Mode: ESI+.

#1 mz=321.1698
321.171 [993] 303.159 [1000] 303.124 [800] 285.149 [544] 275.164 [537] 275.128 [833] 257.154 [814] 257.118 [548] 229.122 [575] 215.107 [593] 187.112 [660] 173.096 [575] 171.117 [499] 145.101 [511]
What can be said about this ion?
Ion C18H25O5+, likely [M+H]+ of C18H24O5; structure open. Estimated probability 0.88. Retention 0.1 min.
Peak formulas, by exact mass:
m/z 321.171 C18H25O5+ (precursor)
m/z 303.159 C18H23O4+
m/z 285.149 C18H21O3+
m/z 275.164 C17H23O3+
m/z 275.128 C16H19O4+
m/z 257.154 C17H21O2+
m/z 257.118 C16H17O3+
m/z 229.122 C15H17O2+
m/z 215.107 C14H15O2+
m/z 187.112 C13H15O+
m/z 173.096 C12H13O+
m/z 171.117 C13H15+
m/z 145.101 C11H13+

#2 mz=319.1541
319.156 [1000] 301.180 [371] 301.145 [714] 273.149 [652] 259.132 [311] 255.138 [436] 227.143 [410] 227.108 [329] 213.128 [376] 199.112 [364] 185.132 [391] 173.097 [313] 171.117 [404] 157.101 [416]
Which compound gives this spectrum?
Composition C18H23O5+; not identified further. Estimated probability 1.00. Retention 0.1 min.
Peak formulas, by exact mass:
m/z 319.156 C18H23O5+ (precursor)
m/z 301.145 C18H21O4+
m/z 273.149 C17H21O3+
m/z 255.138 C17H19O2+
m/z 227.143 C16H19O+
m/z 227.108 C15H15O2+
m/z 213.128 C15H17O+
m/z 199.112 C14H15O+
m/z 185.132 C14H17+
m/z 173.097 C12H13O+
m/z 171.117 C13H15+
m/z 157.101 C12H13+

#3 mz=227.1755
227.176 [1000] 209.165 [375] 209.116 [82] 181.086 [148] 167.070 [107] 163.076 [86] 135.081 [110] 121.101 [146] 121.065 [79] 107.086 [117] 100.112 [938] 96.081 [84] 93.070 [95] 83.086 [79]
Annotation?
Ion formula probably C12H23N2O2+. Estimated probability 0.82. Retention 0.1 min.
Peak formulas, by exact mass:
m/z 227.176 C12H23N2O2+ (precursor)
m/z 209.165 C12H21N2O+
m/z 135.081 C9H11O+
m/z 121.101 C9H13+
m/z 121.065 C8H9O+
m/z 107.086 C8H11+
m/z 100.112 C6H14N+
m/z 96.081 C6H10N+
m/z 93.070 C7H9+
m/z 83.086 C6H11+

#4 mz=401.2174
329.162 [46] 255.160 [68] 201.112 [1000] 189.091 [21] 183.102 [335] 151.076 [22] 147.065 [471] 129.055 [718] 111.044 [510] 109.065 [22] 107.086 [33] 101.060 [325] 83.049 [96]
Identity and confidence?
Composition C20H33O8+; not identified further. Likely class: Carboxylic acids and derivatives. Estimated probability 1.00. Retention 0.2 min.
Peak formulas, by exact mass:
m/z 255.160 C14H23O4+
m/z 201.112 C10H17O4+
m/z 183.102 C10H15O3+
m/z 147.065 C6H11O4+
m/z 129.055 C6H9O3+
m/z 111.044 C6H7O2+
m/z 101.060 C5H9O2+
m/z 83.049 C5H7O+

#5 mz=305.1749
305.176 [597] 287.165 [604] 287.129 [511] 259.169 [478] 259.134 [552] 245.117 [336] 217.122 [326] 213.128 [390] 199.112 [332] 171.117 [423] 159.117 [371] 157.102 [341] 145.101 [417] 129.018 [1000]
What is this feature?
Composition C18H25O4+; not identified further. Estimated probability 1.00. Retention 0.2 min.
Peak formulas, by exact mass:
m/z 305.176 C18H25O4+ (precursor)
m/z 287.165 C18H23O3+
m/z 259.169 C17H23O2+
m/z 259.134 C16H19O3+
m/z 245.117 C15H17O3+
m/z 217.122 C14H17O2+
m/z 213.128 C15H17O+
m/z 199.112 C14H15O+
m/z 171.117 C13H15+
m/z 159.117 C12H15+
m/z 157.102 C12H13+
m/z 145.101 C11H13+
m/z 129.018 C5H5O4+

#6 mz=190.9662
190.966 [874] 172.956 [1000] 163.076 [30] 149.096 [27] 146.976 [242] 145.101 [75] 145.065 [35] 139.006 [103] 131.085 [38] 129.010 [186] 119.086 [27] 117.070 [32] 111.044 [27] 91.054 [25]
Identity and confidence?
Ion C7H5Cl2O2+, likely [M+H]+ of C7H4Cl2O2; structure open. Likely class: Benzene and substituted derivatives. Estimated probability 1.00. Retention 0.3 min.
Peak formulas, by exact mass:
m/z 190.966 C7H5Cl2O2+ (precursor)
m/z 172.956 C7H3Cl2O+
m/z 146.976 C6H5Cl2+
Possible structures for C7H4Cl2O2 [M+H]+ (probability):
2,4-Dichlorobenzoic acid, O=C(O)c1ccc(Cl)cc1Cl 0.30
2,6-dichlorobenzoic acid, O=C(O)c1c(Cl)cccc1Cl 0.10
2,5-dichlorobenzoic acid, O=C(O)c1cc(Cl)ccc1Cl 0.09
3,4-dichlorobenzoic acid, O=C(O)c1ccc(Cl)c(Cl)c1 0.05
2,3-dichlorobenzoic acid, O=C(O)c1cccc(Cl)c1Cl 0.05
other 0.41

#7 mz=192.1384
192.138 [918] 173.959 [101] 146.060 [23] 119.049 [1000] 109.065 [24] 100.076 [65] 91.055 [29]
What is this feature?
Composition C12H18NO+; not identified further. Likely class: Benzene and substituted derivatives. Estimated probability 1.00. Retention 0.3 min.
Peak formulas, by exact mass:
m/z 192.138 C12H18NO+ (precursor)
m/z 119.049 C8H7O+
m/z 100.076 C5H10NO+

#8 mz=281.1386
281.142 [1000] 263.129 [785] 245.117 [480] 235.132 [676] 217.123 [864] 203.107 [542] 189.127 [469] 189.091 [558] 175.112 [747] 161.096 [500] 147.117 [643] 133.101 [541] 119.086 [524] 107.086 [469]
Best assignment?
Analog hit: artemisinin | CC1CCC2C(C)C(=O)OC3OC4(C)CCC1C32OO4 | [M+H-H2O]+ | delta +15.9949 | +O. Ion formula C15H21O5+. The formula is firmer than the structure. Retention 0.3 min.
Peak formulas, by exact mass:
m/z 281.142 C15H21O5+ (precursor)
m/z 263.129 C15H19O4+
m/z 245.117 C15H17O3+
m/z 235.132 C14H19O3+
m/z 217.123 C14H17O2+
m/z 203.107 C13H15O2+
m/z 189.127 C13H17O+
m/z 189.091 C12H13O2+
m/z 175.112 C12H15O+
m/z 161.096 C11H13O+
m/z 133.101 C10H13+
m/z 119.086 C9H11+
m/z 107.086 C8H11+

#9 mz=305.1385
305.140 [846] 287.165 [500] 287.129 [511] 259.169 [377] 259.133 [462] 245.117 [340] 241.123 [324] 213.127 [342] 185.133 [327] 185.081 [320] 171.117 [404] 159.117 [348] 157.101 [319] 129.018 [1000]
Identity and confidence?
Composition C17H21O5+; not identified further. Estimated probability 0.99. Retention 0.3 min.
Peak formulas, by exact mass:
m/z 305.140 C17H21O5+ (precursor)
m/z 287.129 C17H19O4+
m/z 259.133 C16H19O3+
m/z 245.117 C15H17O3+
m/z 241.123 C16H17O2+
m/z 213.127 C15H17O+
m/z 185.133 C14H17+
m/z 185.081 C9H13O4+
m/z 171.117 C13H15+
m/z 159.117 C12H15+
m/z 157.101 C12H13+
m/z 129.018 C5H5O4+

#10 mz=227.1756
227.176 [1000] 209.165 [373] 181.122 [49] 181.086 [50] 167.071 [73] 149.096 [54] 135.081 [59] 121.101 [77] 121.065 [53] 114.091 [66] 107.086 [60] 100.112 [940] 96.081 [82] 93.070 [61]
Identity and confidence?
Ion formula probably C12H23N2O2+. Estimated probability 0.81. Retention 0.7 min.
Peak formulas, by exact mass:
m/z 227.176 C12H23N2O2+ (precursor)
m/z 209.165 C12H21N2O+
m/z 181.122 C11H17O2+
m/z 149.096 C10H13O+
m/z 135.081 C9H11O+
m/z 121.101 C9H13+
m/z 121.065 C8H9O+
m/z 114.091 C6H12NO+
m/z 107.086 C8H11+
m/z 100.112 C6H14N+
m/z 96.081 C6H10N+
m/z 93.070 C7H9+

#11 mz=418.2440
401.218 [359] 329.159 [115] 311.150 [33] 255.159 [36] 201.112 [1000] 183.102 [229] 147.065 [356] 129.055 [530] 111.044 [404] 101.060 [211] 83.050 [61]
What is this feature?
C20H32O8, [M+NH4]+: (AA-BD)2 cylic or an isomer (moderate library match). O=C1CCCCC(=O)OCCCCOC(=O)CCCCC(=O)OCCCCO1. Retention 0.7 min.
Peak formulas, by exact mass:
m/z 401.218 C20H33O8+
m/z 255.159 C14H23O4+
m/z 201.112 C10H17O4+
m/z 183.102 C10H15O3+
m/z 147.065 C6H11O4+
m/z 129.055 C6H9O3+
m/z 111.044 C6H7O2+
m/z 101.060 C5H9O2+
m/z 83.050 C5H7O+

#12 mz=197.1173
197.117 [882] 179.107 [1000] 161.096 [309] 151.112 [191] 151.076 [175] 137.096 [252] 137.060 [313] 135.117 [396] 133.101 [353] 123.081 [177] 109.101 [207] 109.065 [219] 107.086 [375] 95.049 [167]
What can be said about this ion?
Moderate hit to Loliolide, CC1(C)CC(O)CC2(C)OC(=O)C=C12; C11H16O3 as [M+H]+. The formula is firmer than the structure. Retention 0.8 min.
Peak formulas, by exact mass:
m/z 197.117 C11H17O3+ (precursor)
m/z 179.107 C11H15O2+
m/z 161.096 C11H13O+
m/z 151.112 C10H15O+
m/z 151.076 C9H11O2+
m/z 137.096 C9H13O+
m/z 137.060 C8H9O2+
m/z 135.117 C10H15+
m/z 133.101 C10H13+
m/z 123.081 C8H11O+
m/z 109.101 C8H13+
m/z 109.065 C7H9O+
m/z 107.086 C8H11+
m/z 95.049 C6H7O+

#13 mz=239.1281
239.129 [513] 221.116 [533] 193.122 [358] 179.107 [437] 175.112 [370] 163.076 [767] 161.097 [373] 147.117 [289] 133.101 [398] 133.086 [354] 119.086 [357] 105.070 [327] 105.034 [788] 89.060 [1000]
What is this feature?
Ion C13H19O4+, likely [M+H]+ of C13H18O4; structure open. Estimated probability 0.97. Retention 0.8 min.
Peak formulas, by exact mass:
m/z 239.129 C13H19O4+ (precursor)
m/z 193.122 C12H17O2+
m/z 179.107 C11H15O2+
m/z 175.112 C12H15O+
m/z 163.076 C10H11O2+
m/z 161.097 C11H13O+
m/z 147.117 C11H15+
m/z 133.101 C10H13+
m/z 133.086 C6H13O3+
m/z 119.086 C9H11+
m/z 105.070 C8H9+
m/z 105.034 C7H5O+
m/z 89.060 C4H9O2+

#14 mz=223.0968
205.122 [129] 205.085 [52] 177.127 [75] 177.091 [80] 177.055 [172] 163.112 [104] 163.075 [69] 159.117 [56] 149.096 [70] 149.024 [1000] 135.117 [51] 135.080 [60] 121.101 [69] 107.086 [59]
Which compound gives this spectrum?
Composition C12H15O4+; not identified further. Estimated probability 1.00. Retention 0.9 min.
Peak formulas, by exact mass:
m/z 205.085 C12H13O3+
m/z 177.091 C11H13O2+
m/z 177.055 C10H9O3+
m/z 163.075 C10H11O2+
m/z 149.096 C10H13O+
m/z 149.024 C8H5O3+
m/z 135.117 C10H15+
m/z 135.080 C9H11O+
m/z 121.101 C9H13+
m/z 107.086 C8H11+

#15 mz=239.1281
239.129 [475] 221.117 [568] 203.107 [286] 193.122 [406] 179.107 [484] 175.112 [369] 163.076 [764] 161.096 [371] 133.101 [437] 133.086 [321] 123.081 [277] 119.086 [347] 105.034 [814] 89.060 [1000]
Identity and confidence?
Ion C13H19O4+, likely [M+H]+ of C13H18O4; structure open. Estimated probability 0.97. Retention 1.2 min.
Peak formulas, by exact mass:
m/z 239.129 C13H19O4+ (precursor)
m/z 203.107 C13H15O2+
m/z 193.122 C12H17O2+
m/z 179.107 C11H15O2+
m/z 175.112 C12H15O+
m/z 163.076 C10H11O2+
m/z 161.096 C11H13O+
m/z 133.101 C10H13+
m/z 133.086 C6H13O3+
m/z 123.081 C8H11O+
m/z 119.086 C9H11+
m/z 105.034 C7H5O+
m/z 89.060 C4H9O2+

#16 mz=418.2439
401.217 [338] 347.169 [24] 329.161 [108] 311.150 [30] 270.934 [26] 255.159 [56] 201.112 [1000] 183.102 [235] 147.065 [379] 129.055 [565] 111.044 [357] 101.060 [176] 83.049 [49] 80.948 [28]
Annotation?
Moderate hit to (AA-BD)2 cylic, O=C1CCCCC(=O)OCCCCOC(=O)CCCCC(=O)OCCCCO1; C20H32O8 as [M+NH4]+. The formula is firmer than the structure. Retention 1.2 min.
Peak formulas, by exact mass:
m/z 401.217 C20H33O8+
m/z 255.159 C14H23O4+
m/z 201.112 C10H17O4+
m/z 183.102 C10H15O3+
m/z 147.065 C6H11O4+
m/z 129.055 C6H9O3+
m/z 111.044 C6H7O2+
m/z 101.060 C5H9O2+
m/z 83.049 C5H7O+

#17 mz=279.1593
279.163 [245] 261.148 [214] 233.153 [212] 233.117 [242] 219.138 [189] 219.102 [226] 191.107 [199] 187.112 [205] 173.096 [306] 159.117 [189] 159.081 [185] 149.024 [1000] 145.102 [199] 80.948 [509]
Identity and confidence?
Ion C16H23O4+, likely [M+H]+ of C16H22O4; structure open. Estimated probability 1.00. Retention 1.3 min.
Peak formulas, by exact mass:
m/z 279.163 C16H23O4+ (precursor)
m/z 261.148 C16H21O3+
m/z 233.153 C15H21O2+
m/z 233.117 C14H17O3+
m/z 219.138 C14H19O2+
m/z 219.102 C13H15O3+
m/z 191.107 C12H15O2+
m/z 187.112 C13H15O+
m/z 173.096 C12H13O+
m/z 159.117 C12H15+
m/z 159.081 C11H11O+
m/z 149.024 C8H5O3+
m/z 145.102 C11H13+
Possible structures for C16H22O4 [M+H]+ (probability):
Dibutyl phthalate, CCCCOC(=O)c1ccccc1C(=O)OCCCC 0.17
MEHP, CCCCC(CC)COC(=O)c1ccccc1C(=O)O 0.04
Diisobutyl phthalate, CC(C)COC(=O)c1ccccc1C(=O)OCC(C)C 0.04
other 0.75

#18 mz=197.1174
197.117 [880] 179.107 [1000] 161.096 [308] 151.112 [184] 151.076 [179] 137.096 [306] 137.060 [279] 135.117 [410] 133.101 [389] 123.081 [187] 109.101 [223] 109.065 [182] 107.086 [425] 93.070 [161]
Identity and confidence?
Formula C11H16O3, ion [M+H]+. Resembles Loliolide (CC1(C)CC(O)CC2(C)OC(=O)C=C12) but not peak for peak; possibly an isomer. Compound class: Organoheterocyclic compounds / Benzofurans. Retention 1.4 min.
Peak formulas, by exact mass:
m/z 197.117 C11H17O3+ (precursor)
m/z 179.107 C11H15O2+
m/z 161.096 C11H13O+
m/z 151.112 C10H15O+
m/z 151.076 C9H11O2+
m/z 137.096 C9H13O+
m/z 137.060 C8H9O2+
m/z 135.117 C10H15+
m/z 133.101 C10H13+
m/z 123.081 C8H11O+
m/z 109.101 C8H13+
m/z 109.065 C7H9O+
m/z 107.086 C8H11+
m/z 93.070 C7H9+

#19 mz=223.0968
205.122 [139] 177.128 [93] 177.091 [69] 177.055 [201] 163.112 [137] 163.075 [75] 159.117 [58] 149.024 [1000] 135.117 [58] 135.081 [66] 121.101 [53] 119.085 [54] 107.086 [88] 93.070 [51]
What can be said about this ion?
Composition C12H15O4+; not identified further. Estimated probability 1.00. Retention 1.5 min.
Peak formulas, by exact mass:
m/z 177.091 C11H13O2+
m/z 177.055 C10H9O3+
m/z 163.075 C10H11O2+
m/z 149.024 C8H5O3+
m/z 135.117 C10H15+
m/z 135.081 C9H11O+
m/z 121.101 C9H13+
m/z 119.085 C9H11+
m/z 107.086 C8H11+
m/z 93.070 C7H9+

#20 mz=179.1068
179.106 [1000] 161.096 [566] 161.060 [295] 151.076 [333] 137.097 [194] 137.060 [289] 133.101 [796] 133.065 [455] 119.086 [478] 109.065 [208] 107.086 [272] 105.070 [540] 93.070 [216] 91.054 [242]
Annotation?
Composition C11H15O2+; not identified further. Estimated probability 1.00. Retention 1.7 min.
Peak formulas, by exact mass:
m/z 179.106 C11H15O2+ (precursor)
m/z 161.096 C11H13O+
m/z 151.076 C9H11O2+
m/z 137.097 C9H13O+
m/z 137.060 C8H9O2+
m/z 133.101 C10H13+
m/z 133.065 C9H9O+
m/z 119.086 C9H11+
m/z 109.065 C7H9O+
m/z 107.086 C8H11+
m/z 105.070 C8H9+
m/z 93.070 C7H9+
m/z 91.054 C7H7+

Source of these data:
Acquired on: Q Exactive
Preparation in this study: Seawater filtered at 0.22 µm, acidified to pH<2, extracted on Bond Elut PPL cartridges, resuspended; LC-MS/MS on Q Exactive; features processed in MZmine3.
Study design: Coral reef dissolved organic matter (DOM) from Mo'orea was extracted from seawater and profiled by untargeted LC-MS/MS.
Sample metadata: method: Q Exactive LC-MS/MS, PPL extract; run type: pooled QC
Title: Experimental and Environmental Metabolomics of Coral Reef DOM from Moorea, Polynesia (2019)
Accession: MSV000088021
